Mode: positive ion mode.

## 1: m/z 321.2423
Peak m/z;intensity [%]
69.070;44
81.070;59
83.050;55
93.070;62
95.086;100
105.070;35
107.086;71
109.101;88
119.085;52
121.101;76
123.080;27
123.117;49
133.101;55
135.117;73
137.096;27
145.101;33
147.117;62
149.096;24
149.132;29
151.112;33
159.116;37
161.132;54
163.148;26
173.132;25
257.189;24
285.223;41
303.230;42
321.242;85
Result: Formula C20H32O3, ion [M+H]+. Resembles 5-(1,2,4a,5-tetramethyl-7-oxo-3,4,8,8a-tetrahydro-2H-naphthalen-1-yl)-3-methylpentanoic acid (CC1=CC(=O)CC2C1(C)CCC(C)C2(C)CCC(C)CC(=O)O) but not peak for peak; possibly an isomer. The isomer 6-Oxocativic acid (CC1=CC(=O)C2C(C)(C)CCCC2(C)C1CCC(C)CC(=O)O) fits about as well. Class: Lipids and lipid-like molecules > Prenol lipids. Retention 219 s.
Annotated peaks: 321.242 = C20H33O3+ (precursor) | 285.223 = C20H29O+ | 173.132 = C13H17+ | 163.148 = C12H19+ | 161.132 = C12H17+ | 159.116 = C12H15+ | 151.112 = C10H15O+ | 149.132 = C11H17+ | 149.096 = C10H13O+ | 145.101 = C11H13+ | 137.096 = C9H13O+ | 123.080 = C8H11O+ | 119.085 = C9H11+ | 109.101 = C8H13+ | 107.086 = C8H11+ | 105.070 = C8H9+ | 95.086 = C7H11+ | 93.070 = C7H9+ | 83.050 = C5H7O+ | 81.070 = C6H9+ | 69.070 = C5H9+

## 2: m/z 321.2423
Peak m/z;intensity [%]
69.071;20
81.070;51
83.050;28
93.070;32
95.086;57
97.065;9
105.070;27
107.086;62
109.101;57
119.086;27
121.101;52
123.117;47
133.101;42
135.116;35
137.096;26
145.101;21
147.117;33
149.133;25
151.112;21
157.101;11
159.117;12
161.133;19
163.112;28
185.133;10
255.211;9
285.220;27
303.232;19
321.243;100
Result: Formula C20H32O3, ion [M+H]+. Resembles 6-Oxocativic acid (CC1=CC(=O)C2C(C)(C)CCCC2(C)C1CCC(C)CC(=O)O) but not peak for peak; possibly an isomer. The spectrum does not separate it from CC1=C(CCC(C)CC(=O)O)C2(C)CCCC(C)(C)C2C(=O)C1. Class: Lipids and lipid-like molecules / Prenol lipids. Retention 222 s.
Annotated peaks: 321.243 = C20H33O3+ (precursor) | 303.232 = C20H31O2+ | 285.220 = C20H29O+ | 163.112 = C11H15O+ | 161.133 = C12H17+ | 159.117 = C12H15+ | 151.112 = C10H15O+ | 149.133 = C11H17+ | 145.101 = C11H13+ | 137.096 = C9H13O+ | 119.086 = C9H11+ | 109.101 = C8H13+ | 107.086 = C8H11+ | 105.070 = C8H9+ | 97.065 = C6H9O+ | 95.086 = C7H11+ | 93.070 = C7H9+ | 81.070 = C6H9+

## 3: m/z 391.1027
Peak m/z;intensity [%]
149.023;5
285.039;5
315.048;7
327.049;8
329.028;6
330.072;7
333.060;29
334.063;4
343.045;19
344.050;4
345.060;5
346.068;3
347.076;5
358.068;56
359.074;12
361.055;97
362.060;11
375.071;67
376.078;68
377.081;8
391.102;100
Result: Formula C19H18O9, ion [M+H]+. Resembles 5,7-dihydroxy-2-(3-hydroxy-4,5-dimethoxyphenyl)-3,6-dimethoxy-4H-chromen-4-one (COc1cc(-c2oc3cc(O)c(OC)c(O)c3c(=O)c2OC)cc(O)c1OC) but not peak for peak; possibly an isomer. Retention 225 s.
Annotated peaks: 391.102 = C19H19O9+ (precursor) | 376.078 = C18H16O9+• | 375.071 = C18H15O9+ | 361.055 = C17H13O9+ | 358.068 = C18H14O8+• | 347.076 = C17H15O8+ | 345.060 = C17H13O8+ | 343.045 = C17H11O8+ | 333.060 = C16H13O8+ | 327.049 = C17H11O7+ | 285.039 = C15H9O6+ | 149.023 = C8H5O3+

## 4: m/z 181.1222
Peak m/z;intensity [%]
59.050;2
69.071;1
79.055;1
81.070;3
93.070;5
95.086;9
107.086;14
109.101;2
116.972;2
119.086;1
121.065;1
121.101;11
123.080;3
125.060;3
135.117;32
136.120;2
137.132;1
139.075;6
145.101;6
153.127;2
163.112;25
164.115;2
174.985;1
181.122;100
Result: Level 2: Dihydroactinidiolide | C11H16O2 | [M+H]+ | CC1(C)CCCC2(C)OC(=O)C=C12. Retention 225 s.
Annotated peaks: 181.122 = C11H17O2+ (precursor) | 163.112 = C11H15O+ | 153.127 = C10H17O+ | 145.101 = C11H13+ | 139.075 = C8H11O2+ | 137.132 = C10H17+ | 125.060 = C7H9O2+ | 123.080 = C8H11O+ | 121.065 = C8H9O+ | 119.086 = C9H11+ | 109.101 = C8H13+ | 107.086 = C8H11+ | 95.086 = C7H11+ | 93.070 = C7H9+ | 81.070 = C6H9+ | 79.055 = C6H7+ | 69.071 = C5H9+ | 59.050 = C3H7O+

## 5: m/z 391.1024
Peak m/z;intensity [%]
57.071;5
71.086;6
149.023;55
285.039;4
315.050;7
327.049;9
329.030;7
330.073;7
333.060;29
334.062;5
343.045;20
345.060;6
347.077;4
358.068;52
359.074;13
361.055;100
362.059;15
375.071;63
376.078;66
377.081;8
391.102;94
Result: Level 3: C19H18O9 | [M+H]+ | 5,7-dihydroxy-2-(3-hydroxy-4,5-dimethoxyphenyl)-3,6-dimethoxy-4H-chromen-4-one or isomer | COc1cc(-c2oc3cc(O)c(OC)c(O)c3c(=O)c2OC)cc(O)c1OC. Retention 228 s.
Annotated peaks: 391.102 = C19H19O9+ (precursor) | 376.078 = C18H16O9+• | 375.071 = C18H15O9+ | 361.055 = C17H13O9+ | 358.068 = C18H14O8+• | 347.077 = C17H15O8+ | 345.060 = C17H13O8+ | 343.045 = C17H11O8+ | 333.060 = C16H13O8+ | 329.030 = C16H9O8+ | 327.049 = C17H11O7+ | 315.050 = C16H11O7+ | 285.039 = C15H9O6+ | 149.023 = C8H5O3+

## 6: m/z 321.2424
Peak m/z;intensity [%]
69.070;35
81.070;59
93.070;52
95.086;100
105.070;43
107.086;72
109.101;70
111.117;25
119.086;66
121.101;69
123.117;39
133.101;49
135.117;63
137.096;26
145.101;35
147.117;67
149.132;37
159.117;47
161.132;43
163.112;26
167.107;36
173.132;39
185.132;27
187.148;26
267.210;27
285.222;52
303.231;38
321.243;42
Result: Level 3: C20H32O3 | [M+H]+ | 6-Oxocativic acid or isomer | CC1=CC(=O)C2C(C)(C)CCCC2(C)C1CCC(C)CC(=O)O The isomer CC1=C(CCC(C)CC(=O)O)C2(C)CCCC(C)(C)C2C(=O)C1 fits about as well. Belongs to Lipids and lipid-like molecules / Prenol lipids. Retention 232 s.
Annotated peaks: 321.243 = C20H33O3+ (precursor) | 285.222 = C20H29O+ | 187.148 = C14H19+ | 173.132 = C13H17+ | 163.112 = C11H15O+ | 161.132 = C12H17+ | 159.117 = C12H15+ | 149.132 = C11H17+ | 145.101 = C11H13+ | 137.096 = C9H13O+ | 119.086 = C9H11+ | 111.117 = C8H15+ | 109.101 = C8H13+ | 107.086 = C8H11+ | 105.070 = C8H9+ | 95.086 = C7H11+ | 93.070 = C7H9+ | 81.070 = C6H9+

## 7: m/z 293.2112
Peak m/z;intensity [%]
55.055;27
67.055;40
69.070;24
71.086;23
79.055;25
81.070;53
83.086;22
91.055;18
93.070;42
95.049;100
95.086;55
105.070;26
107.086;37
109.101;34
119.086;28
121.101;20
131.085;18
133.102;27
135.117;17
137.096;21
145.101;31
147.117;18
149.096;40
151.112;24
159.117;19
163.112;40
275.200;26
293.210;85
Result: Lipid FA 18:3;O2 (C18H30O4, [M+H-H2O]+), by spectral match. Retention 233 s.
Annotated peaks: 293.210 = C18H29O3+ (precursor) | 275.200 = C18H27O2+ | 163.112 = C11H15O+ | 159.117 = C12H15+ | 149.096 = C10H13O+ | 145.101 = C11H13+ | 137.096 = C9H13O+ | 131.085 = C10H11+ | 119.086 = C9H11+ | 109.101 = C8H13+ | 107.086 = C8H11+ | 105.070 = C8H9+ | 95.086 = C7H11+ | 95.049 = C6H7O+ | 93.070 = C7H9+ | 91.055 = C7H7+ | 83.086 = C6H11+ | 81.070 = C6H9+ | 79.055 = C6H7+ | 71.086 = C5H11+ | 69.070 = C5H9+ | 67.055 = C5H7+ | 55.055 = C4H7+

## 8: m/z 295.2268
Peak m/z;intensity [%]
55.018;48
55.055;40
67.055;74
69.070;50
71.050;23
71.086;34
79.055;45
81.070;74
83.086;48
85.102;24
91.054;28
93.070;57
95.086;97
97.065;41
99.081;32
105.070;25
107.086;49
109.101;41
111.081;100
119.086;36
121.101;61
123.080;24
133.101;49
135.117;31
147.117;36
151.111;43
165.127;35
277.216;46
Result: Formula only (level 4): C18H30O3, [M+H]+. Retention 234 s.
Annotated peaks: 277.216 = C18H29O2+ | 165.127 = C11H17O+ | 151.111 = C10H15O+ | 123.080 = C8H11O+ | 119.086 = C9H11+ | 111.081 = C7H11O+ | 109.101 = C8H13+ | 107.086 = C8H11+ | 105.070 = C8H9+ | 99.081 = C6H11O+ | 97.065 = C6H9O+ | 95.086 = C7H11+ | 93.070 = C7H9+ | 91.054 = C7H7+ | 85.102 = C6H13+ | 83.086 = C6H11+ | 81.070 = C6H9+ | 79.055 = C6H7+ | 71.086 = C5H11+ | 71.050 = C4H7O+ | 69.070 = C5H9+ | 67.055 = C5H7+ | 55.055 = C4H7+ | 55.018 = C3H3O+

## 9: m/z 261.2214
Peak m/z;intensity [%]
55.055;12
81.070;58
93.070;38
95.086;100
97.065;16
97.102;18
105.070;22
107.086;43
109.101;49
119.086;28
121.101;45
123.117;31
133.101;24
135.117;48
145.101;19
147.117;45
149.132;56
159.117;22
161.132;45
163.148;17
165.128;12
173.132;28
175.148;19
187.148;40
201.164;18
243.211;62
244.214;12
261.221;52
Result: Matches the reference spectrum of FA 18:3: C18H30O2, ion [M+H-H2O]+. Retention 238 s.
Annotated peaks: 261.221 = C18H29O+ (precursor) | 243.211 = C18H27+ | 201.164 = C15H21+ | 187.148 = C14H19+ | 175.148 = C13H19+ | 173.132 = C13H17+ | 163.148 = C12H19+ | 161.132 = C12H17+ | 159.117 = C12H15+ | 149.132 = C11H17+ | 145.101 = C11H13+ | 119.086 = C9H11+ | 109.101 = C8H13+ | 107.086 = C8H11+ | 105.070 = C8H9+ | 97.065 = C6H9O+ | 95.086 = C7H11+ | 93.070 = C7H9+ | 81.070 = C6H9+ | 55.055 = C4H7+

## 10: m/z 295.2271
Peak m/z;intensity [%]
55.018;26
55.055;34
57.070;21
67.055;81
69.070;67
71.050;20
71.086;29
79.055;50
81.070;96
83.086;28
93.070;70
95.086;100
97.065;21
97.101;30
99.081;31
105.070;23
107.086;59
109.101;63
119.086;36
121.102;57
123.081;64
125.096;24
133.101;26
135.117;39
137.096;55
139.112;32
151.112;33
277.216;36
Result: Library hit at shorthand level: FA 18:3;O | C18H30O3 | [M+H]+. The places of the oxygens and of any double bond are not determined. Retention 238 s.
Annotated peaks: 277.216 = C18H29O2+ | 151.112 = C10H15O+ | 137.096 = C9H13O+ | 125.096 = C8H13O+ | 123.081 = C8H11O+ | 119.086 = C9H11+ | 109.101 = C8H13+ | 107.086 = C8H11+ | 105.070 = C8H9+ | 99.081 = C6H11O+ | 97.101 = C7H13+ | 97.065 = C6H9O+ | 95.086 = C7H11+ | 93.070 = C7H9+ | 83.086 = C6H11+ | 81.070 = C6H9+ | 79.055 = C6H7+ | 71.086 = C5H11+ | 71.050 = C4H7O+ | 69.070 = C5H9+ | 67.055 = C5H7+ | 57.070 = C4H9+ | 55.055 = C4H7+

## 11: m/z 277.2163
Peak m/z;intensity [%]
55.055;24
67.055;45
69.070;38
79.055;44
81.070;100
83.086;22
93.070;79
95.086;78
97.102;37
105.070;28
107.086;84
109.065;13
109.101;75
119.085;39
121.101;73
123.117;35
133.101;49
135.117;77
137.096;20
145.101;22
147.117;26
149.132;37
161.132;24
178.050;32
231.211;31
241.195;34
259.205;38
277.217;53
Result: [M+H-H2O]+ of FA 18:3;O, C18H30O3; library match, given at the level the spectrum supports. Retention 243 s.
Annotated peaks: 277.217 = C18H29O2+ (precursor) | 259.205 = C18H27O+ | 161.132 = C12H17+ | 149.132 = C11H17+ | 145.101 = C11H13+ | 137.096 = C9H13O+ | 119.085 = C9H11+ | 109.101 = C8H13+ | 107.086 = C8H11+ | 105.070 = C8H9+ | 97.102 = C7H13+ | 95.086 = C7H11+ | 93.070 = C7H9+ | 83.086 = C6H11+ | 81.070 = C6H9+ | 79.055 = C6H7+ | 69.070 = C5H9+ | 67.055 = C5H7+ | 55.055 = C4H7+

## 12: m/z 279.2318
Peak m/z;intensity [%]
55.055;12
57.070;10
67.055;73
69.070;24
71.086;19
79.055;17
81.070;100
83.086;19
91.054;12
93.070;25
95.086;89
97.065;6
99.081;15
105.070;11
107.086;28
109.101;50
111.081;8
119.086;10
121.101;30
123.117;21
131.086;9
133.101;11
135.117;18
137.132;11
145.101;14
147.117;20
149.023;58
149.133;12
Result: FA 18:2;O, C18H32O3, [M+H-H2O]+ (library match). Only the carbons, unsaturation and extra oxygens of the chain are known. Retention 252 s.
Annotated peaks: 149.133 = C11H17+ | 145.101 = C11H13+ | 137.132 = C10H17+ | 131.086 = C10H11+ | 119.086 = C9H11+ | 111.081 = C7H11O+ | 109.101 = C8H13+ | 107.086 = C8H11+ | 105.070 = C8H9+ | 99.081 = C6H11O+ | 97.065 = C6H9O+ | 95.086 = C7H11+ | 93.070 = C7H9+ | 91.054 = C7H7+ | 83.086 = C6H11+ | 81.070 = C6H9+ | 79.055 = C6H7+ | 71.086 = C5H11+ | 69.070 = C5H9+ | 67.055 = C5H7+ | 57.070 = C4H9+ | 55.055 = C4H7+

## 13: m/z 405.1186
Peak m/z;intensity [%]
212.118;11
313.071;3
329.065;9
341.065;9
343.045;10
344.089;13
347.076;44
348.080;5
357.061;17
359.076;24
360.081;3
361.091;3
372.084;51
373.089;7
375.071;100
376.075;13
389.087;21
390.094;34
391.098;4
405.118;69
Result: C20H20O9, seen as [M+H]+. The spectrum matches 5,7-dihydroxy-3,6-dimethoxy-2-(3,4,5-trimethoxyphenyl)-4H-chromen-4-one, O=c1c(OC)c(-c2cc(OC)c(OC)c(OC)c2)oc2cc(O)c(OC)c(O)c12 (MSI level 2). Class: Flavonoids. Retention 258 s.
Annotated peaks: 405.118 = C20H21O9+ (precursor) | 390.094 = C19H18O9+• | 389.087 = C19H17O9+ | 375.071 = C18H15O9+ | 372.084 = C19H16O8+• | 361.091 = C18H17O8+ | 359.076 = C18H15O8+ | 357.061 = C18H13O8+ | 347.076 = C17H15O8+ | 343.045 = C17H11O8+ | 341.065 = C18H13O7+ | 329.065 = C17H13O7+ | 313.071 = C17H13O6+

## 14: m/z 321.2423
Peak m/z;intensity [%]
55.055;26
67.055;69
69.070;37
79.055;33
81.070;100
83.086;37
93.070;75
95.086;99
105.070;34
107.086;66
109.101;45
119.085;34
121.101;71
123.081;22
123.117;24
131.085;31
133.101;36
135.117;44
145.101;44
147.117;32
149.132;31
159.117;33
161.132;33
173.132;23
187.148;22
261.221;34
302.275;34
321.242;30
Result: Level 3: C20H32O3 | [M+H]+ | 5-(1,2,4a,5-tetramethyl-7-oxo-3,4,8,8a-tetrahydro-2H-naphthalen-1-yl)-3-methylpentanoic acid or isomer | C1=C(C)C2(C)CCC(C)C(C)(CCC(C)CC(=O)O)C2CC1=O The isomer Grindelic acid (CC1=CCC2C(C)(C)CCCC2(C)C12CCC(C)(CC(=O)O)O2) fits about as well. Retention 268 s.
Annotated peaks: 321.242 = C20H33O3+ (precursor) | 187.148 = C14H19+ | 173.132 = C13H17+ | 161.132 = C12H17+ | 159.117 = C12H15+ | 149.132 = C11H17+ | 145.101 = C11H13+ | 131.085 = C10H11+ | 123.081 = C8H11O+ | 119.085 = C9H11+ | 109.101 = C8H13+ | 107.086 = C8H11+ | 105.070 = C8H9+ | 95.086 = C7H11+ | 93.070 = C7H9+ | 83.086 = C6H11+ | 81.070 = C6H9+ | 79.055 = C6H7+ | 69.070 = C5H9+ | 67.055 = C5H7+ | 55.055 = C4H7+

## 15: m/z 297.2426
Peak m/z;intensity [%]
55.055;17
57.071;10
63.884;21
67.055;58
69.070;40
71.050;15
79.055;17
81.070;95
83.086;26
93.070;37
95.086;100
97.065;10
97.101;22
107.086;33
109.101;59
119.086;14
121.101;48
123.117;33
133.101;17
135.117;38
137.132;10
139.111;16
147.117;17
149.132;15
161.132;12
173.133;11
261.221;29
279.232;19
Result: FA 18:2;O, C18H32O3, [M+H]+ (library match). (fatty acid). Retention 274 s.
Annotated peaks: 279.232 = C18H31O2+ | 261.221 = C18H29O+ | 161.132 = C12H17+ | 149.132 = C11H17+ | 139.111 = C9H15O+ | 137.132 = C10H17+ | 119.086 = C9H11+ | 109.101 = C8H13+ | 107.086 = C8H11+ | 97.101 = C7H13+ | 97.065 = C6H9O+ | 95.086 = C7H11+ | 93.070 = C7H9+ | 83.086 = C6H11+ | 81.070 = C6H9+ | 79.055 = C6H7+ | 71.050 = C4H7O+ | 69.070 = C5H9+ | 67.055 = C5H7+ | 57.071 = C4H9+ | 55.055 = C4H7+

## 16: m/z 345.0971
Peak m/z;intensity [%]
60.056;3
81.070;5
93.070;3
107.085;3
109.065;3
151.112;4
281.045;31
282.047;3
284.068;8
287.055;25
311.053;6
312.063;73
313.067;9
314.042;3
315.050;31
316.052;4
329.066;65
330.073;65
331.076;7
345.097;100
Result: santin, C18H16O7, [M+H]+, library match (level 2). SMILES COc1ccc(-c2oc3cc(O)c(OC)c(O)c3c(=O)c2OC)cc1. (Phenylpropanoids and polyketides > Flavonoids). Retention 276 s.
Annotated peaks: 345.097 = C18H17O7+ (precursor) | 330.073 = C17H14O7+• | 329.066 = C17H13O7+ | 315.050 = C16H11O7+ | 312.063 = C17H12O6+• | 287.055 = C15H11O6+ | 284.068 = C16H12O5+• | 281.045 = C16H9O5+

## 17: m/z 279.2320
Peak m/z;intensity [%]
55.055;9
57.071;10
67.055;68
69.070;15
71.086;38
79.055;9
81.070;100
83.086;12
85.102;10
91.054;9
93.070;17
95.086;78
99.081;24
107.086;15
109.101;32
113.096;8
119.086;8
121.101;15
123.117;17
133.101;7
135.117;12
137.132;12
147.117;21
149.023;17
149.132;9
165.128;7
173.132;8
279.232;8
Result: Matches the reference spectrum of FA 18:2;O: C18H32O3, ion [M+H-H2O]+. The places of the oxygens and of any double bond are not determined. Retention 282 s.
Annotated peaks: 279.232 = C18H31O2+ (precursor) | 165.128 = C11H17O+ | 149.132 = C11H17+ | 137.132 = C10H17+ | 119.086 = C9H11+ | 113.096 = C7H13O+ | 109.101 = C8H13+ | 107.086 = C8H11+ | 99.081 = C6H11O+ | 95.086 = C7H11+ | 93.070 = C7H9+ | 91.054 = C7H7+ | 85.102 = C6H13+ | 83.086 = C6H11+ | 81.070 = C6H9+ | 79.055 = C6H7+ | 71.086 = C5H11+ | 69.070 = C5H9+ | 67.055 = C5H7+ | 57.071 = C4H9+ | 55.055 = C4H7+

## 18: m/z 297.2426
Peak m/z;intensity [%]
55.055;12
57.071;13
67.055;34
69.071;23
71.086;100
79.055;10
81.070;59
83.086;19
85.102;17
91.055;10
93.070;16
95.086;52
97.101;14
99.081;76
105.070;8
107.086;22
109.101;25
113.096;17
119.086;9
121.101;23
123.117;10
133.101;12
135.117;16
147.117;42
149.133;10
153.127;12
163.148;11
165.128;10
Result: FA 18:2;O, C18H32O3, [M+H]+ (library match). Retention 283 s.
Annotated peaks: 165.128 = C11H17O+ | 153.127 = C10H17O+ | 149.133 = C11H17+ | 119.086 = C9H11+ | 109.101 = C8H13+ | 107.086 = C8H11+ | 105.070 = C8H9+ | 99.081 = C6H11O+ | 97.101 = C7H13+ | 95.086 = C7H11+ | 93.070 = C7H9+ | 91.055 = C7H7+ | 83.086 = C6H11+ | 81.070 = C6H9+ | 79.055 = C6H7+ | 71.086 = C5H11+ | 69.071 = C5H9+ | 67.055 = C5H7+ | 57.071 = C4H9+ | 55.055 = C4H7+

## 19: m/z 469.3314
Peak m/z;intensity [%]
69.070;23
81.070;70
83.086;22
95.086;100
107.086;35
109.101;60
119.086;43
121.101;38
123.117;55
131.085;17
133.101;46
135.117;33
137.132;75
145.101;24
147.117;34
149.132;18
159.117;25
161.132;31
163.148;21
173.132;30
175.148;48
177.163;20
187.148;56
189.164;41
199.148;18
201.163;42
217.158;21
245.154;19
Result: Level 3: C30H44O4 | [M+H]+ | CC1(C)C(=O)CCC2(C)C1CCC1(C)C2C(=O)CC2=C3CC(C)(C(=O)O)CCC3(C)CCC21C or isomer. Retention 285 s.
Annotated peaks: 217.158 = C15H21O+ | 199.148 = C15H19+ | 189.164 = C14H21+ | 187.148 = C14H19+ | 177.163 = C13H21+ | 175.148 = C13H19+ | 173.132 = C13H17+ | 163.148 = C12H19+ | 161.132 = C12H17+ | 159.117 = C12H15+ | 149.132 = C11H17+ | 145.101 = C11H13+ | 131.085 = C10H11+ | 119.086 = C9H11+ | 109.101 = C8H13+ | 107.086 = C8H11+ | 95.086 = C7H11+ | 81.070 = C6H9+ | 69.070 = C5H9+

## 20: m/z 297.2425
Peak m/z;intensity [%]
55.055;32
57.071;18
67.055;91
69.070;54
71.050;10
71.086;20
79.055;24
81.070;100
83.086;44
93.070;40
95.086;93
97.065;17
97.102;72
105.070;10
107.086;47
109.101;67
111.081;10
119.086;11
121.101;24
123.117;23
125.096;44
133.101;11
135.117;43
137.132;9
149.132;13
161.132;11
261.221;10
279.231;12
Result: C18H32O3, seen as [M+H]+: FA 18:2;O. Retention 290 s.
Annotated peaks: 279.231 = C18H31O2+ | 261.221 = C18H29O+ | 161.132 = C12H17+ | 149.132 = C11H17+ | 137.132 = C10H17+ | 125.096 = C8H13O+ | 119.086 = C9H11+ | 111.081 = C7H11O+ | 109.101 = C8H13+ | 107.086 = C8H11+ | 105.070 = C8H9+ | 97.102 = C7H13+ | 97.065 = C6H9O+ | 95.086 = C7H11+ | 93.070 = C7H9+ | 83.086 = C6H11+ | 81.070 = C6H9+ | 79.055 = C6H7+ | 71.086 = C5H11+ | 71.050 = C4H7O+ | 69.070 = C5H9+ | 67.055 = C5H7+ | 57.071 = C4H9+ | 55.055 = C4H7+

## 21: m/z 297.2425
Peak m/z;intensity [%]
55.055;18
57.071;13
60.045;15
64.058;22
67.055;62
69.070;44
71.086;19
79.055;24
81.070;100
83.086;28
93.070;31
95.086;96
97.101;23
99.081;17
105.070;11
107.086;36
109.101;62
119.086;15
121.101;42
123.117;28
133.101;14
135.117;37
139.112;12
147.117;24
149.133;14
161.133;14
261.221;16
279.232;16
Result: C18H32O3, seen as [M+H]+: FA 18:2;O. Retention 294 s.
Annotated peaks: 279.232 = C18H31O2+ | 261.221 = C18H29O+ | 161.133 = C12H17+ | 149.133 = C11H17+ | 139.112 = C9H15O+ | 119.086 = C9H11+ | 109.101 = C8H13+ | 107.086 = C8H11+ | 105.070 = C8H9+ | 99.081 = C6H11O+ | 97.101 = C7H13+ | 95.086 = C7H11+ | 93.070 = C7H9+ | 83.086 = C6H11+ | 81.070 = C6H9+ | 79.055 = C6H7+ | 71.086 = C5H11+ | 69.070 = C5H9+ | 67.055 = C5H7+ | 57.071 = C4H9+ | 55.055 = C4H7+

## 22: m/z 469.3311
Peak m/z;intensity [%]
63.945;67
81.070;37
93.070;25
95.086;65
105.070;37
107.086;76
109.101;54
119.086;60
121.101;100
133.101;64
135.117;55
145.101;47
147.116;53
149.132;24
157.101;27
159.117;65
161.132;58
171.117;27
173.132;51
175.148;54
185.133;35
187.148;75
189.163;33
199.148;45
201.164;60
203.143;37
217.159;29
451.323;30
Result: [M+H]+ of C30H44O4; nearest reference CC1(C(=O)O)CCC2(C)CCC3(C)C(=C2C1)CC(=O)C1C2(C)CCC(=O)C(C)(C)C2CCC13C, or a close isomer. Retention 299 s.
Annotated peaks: 451.323 = C30H43O3+ | 217.159 = C15H21O+ | 199.148 = C15H19+ | 189.163 = C14H21+ | 187.148 = C14H19+ | 175.148 = C13H19+ | 173.132 = C13H17+ | 171.117 = C13H15+ | 161.132 = C12H17+ | 159.117 = C12H15+ | 157.101 = C12H13+ | 149.132 = C11H17+ | 145.101 = C11H13+ | 119.086 = C9H11+ | 109.101 = C8H13+ | 107.086 = C8H11+ | 105.070 = C8H9+ | 95.086 = C7H11+ | 93.070 = C7H9+ | 81.070 = C6H9+

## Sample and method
Source: Euphorbiaceae
MS platform: Q-Exactive Plus
Preparation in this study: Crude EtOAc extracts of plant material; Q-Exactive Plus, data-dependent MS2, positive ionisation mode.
Extract: ethyl acetate
Method: Q-Exactive Plus, ddMS2, positive mode
Setting: New Caledonia
Material: plant crude extract
Dataset: New Caledonian Euphorbiaceae part1
